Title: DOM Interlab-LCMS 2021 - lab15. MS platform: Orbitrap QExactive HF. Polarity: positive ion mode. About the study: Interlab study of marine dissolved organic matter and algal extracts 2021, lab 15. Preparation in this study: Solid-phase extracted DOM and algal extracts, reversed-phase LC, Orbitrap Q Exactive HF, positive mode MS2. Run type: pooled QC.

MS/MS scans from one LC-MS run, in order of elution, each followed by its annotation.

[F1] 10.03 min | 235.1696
high: 235.1693 [precursor]
mid: 179.1069 [C11H15O2+ (loss of C4H8)]
low: 57.0706 [C4H9+], 72.8793, 87.9977, 173.9958, 186.0915, 189.1641 [C14H21+ (loss of CH2O2)], 211.9406
Assignment: Ion C15H23O2+, likely [M+H]+ of C15H22O2; structure open. (p = 0.95).
Chance of each structure for C15H22O2 [M+H]+: 3,5-Ditert-butyl-4-hydroxybenzaldehyde, CC(C)(C)c1cc(C=O)cc(C(C)(C)C)c1O 47%; butyl 4-tert-butylbenzoate, CCCCOC(=O)c1ccc(C(C)(C)C)cc1 4%; not listed 49%

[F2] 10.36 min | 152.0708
high: 152.0708 [precursor]
mid: 125.0600 [C7H9O2+ (loss of HCN)]
low: 69.9436, 107.0494 [C7H7O+ (loss of CH3NO)], 110.0366 [C6H6O2+•], 111.0444 [C6H7O2+ (loss of C2H3N)], 111.9684, 137.0473 [C7H7NO2+•]
Assignment: Ion formula C8H10NO2+; adduct and structure open. (p = 1.00)

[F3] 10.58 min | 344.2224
high: 175.0753 [C11H11O2+], 327.1956 [C21H27O3+ (loss of NH3)], 344.2227 [precursor]
mid: 137.0599 [C8H9O2+], 187.0759 [C12H11O2+], 218.8604, 303.3408
low: 57.9760, 90.0927 [C4H12NO+], 100.9606, 117.0156, 163.0753 [C10H11O2+], 182.1539 [C11H20NO+], 189.0905, 201.0912 [C13H13O2+], 203.1071 [C13H15O2+], 215.1066, 319.0262
Assignment: Ion formula C21H30NO3+; adduct and structure open. (p = 0.98)

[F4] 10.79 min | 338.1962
high: 186.0763 [C8H12NO4+], 338.1962 [precursor]
mid: 108.0450 [C6H6NO+], 135.1170 [C10H15+], 153.1277 [C10H17O+]
low: 59.0570, 69.0706 [C5H9+], 97.0654 [C6H9O+], 107.0859 [C8H11+], 141.1118, 154.0503 [C7H8NO3+], 168.0658 [C8H10NO3+], 189.0758 [C8H13O5+], 228.9107, 248.7806, 303.3384, 321.7500
Assignment: Ion formula C18H28NO5+; adduct and structure open. (p = 1.00)

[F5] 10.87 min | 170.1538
high: 153.1275 [C10H17O+ (loss of NH3)], 170.1541 [precursor]
mid: 69.0706 [C5H9+], 114.0917 [C6H12NO+ (loss of C4H8)], 135.1170 [C10H15+ (loss of H2O + NH3)]
low: 57.0343, 57.0706 [C4H9+], 71.0498, 71.0862 [C5H11+ (loss of C5H9NO)], 72.0815 [C4H10N+ (loss of C6H10O)], 81.0705 [C6H9+ (loss of C4H11NO)], 83.0498, 83.0862 [C6H11+ (loss of C4H9NO)], 86.0606 [C4H8NO+ (loss of C6H12)], 93.0704 [C7H9+ (loss of C3H11NO)], 95.0861 [C7H11+ (loss of C3H9NO)], 97.0653 [C6H9O+ (loss of C4H11N)], 100.0762 [C5H10NO+ (loss of C5H10)], 107.0860 [C8H11+ (loss of C2H9NO)], 109.1016 [C8H13+ (loss of C2H7NO)], 111.0809 [C7H11O+ (loss of C3H9N)], 111.1172 [C8H15+ (loss of C2H5NO)], 125.1328, 128.1073 [C7H14NO+ (loss of C3H6)], 128.1436 [C8H18N+ (loss of C2H2O)], 128.9510, 146.9614, 152.1435
Assignment: Ion formula C10H20NO+; adduct and structure open. (p = 1.00)
